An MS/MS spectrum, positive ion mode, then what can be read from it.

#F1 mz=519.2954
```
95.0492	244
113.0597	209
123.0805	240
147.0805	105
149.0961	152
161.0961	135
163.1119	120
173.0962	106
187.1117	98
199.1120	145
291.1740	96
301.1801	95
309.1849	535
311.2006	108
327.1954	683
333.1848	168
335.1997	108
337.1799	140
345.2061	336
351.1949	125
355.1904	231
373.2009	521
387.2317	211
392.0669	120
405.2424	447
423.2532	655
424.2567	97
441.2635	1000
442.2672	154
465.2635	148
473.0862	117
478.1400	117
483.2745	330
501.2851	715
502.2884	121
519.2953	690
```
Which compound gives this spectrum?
Composition C29H43O8+; not identified further. Estimated probability 0.99. Retention 4.9 min.
Peak formulas, by exact mass: 519.2953: precursor | 501.2851: C29H41O7+ (H2O lost) | 483.2745: C29H39O6+ (2 H2O lost) | 465.2635: C29H37O5+ (3 H2O lost) | 441.2635: C27H37O5+ (C2H6O3 lost) | 423.2532: C27H35O4+ (C2H8O4 lost) | 405.2424: C27H33O3+ | 387.2317: C27H31O2+ | 373.2009: C22H29O5+ | 355.1904: C22H27O4+ | 345.2061: C21H29O4+ | 327.1954: C21H27O3+ | 311.2006: C21H27O2+ | 309.1849: C21H25O2+ | 301.1801: C19H25O3+ | 199.1120: C14H15O+ | 187.1117: C13H15O+ | 173.0962: C12H13O+ | 163.1119: C11H15O+ | 161.0961: C11H13O+ | 149.0961: C10H13O+ | 147.0805: C10H11O+ | 123.0805: C8H11O+ | 113.0597: C6H9O2+ | 95.0492: C6H7O+

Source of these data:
Species: Alternaria
Instrument: Q Exactive
This injection: material: fungal culture extract; extract: ethyl acetate; time: 3 weeks; method: C18 reverse phase, positive ESI, Q Exactive
Project: Chemical and Genetic Fungal Diversity
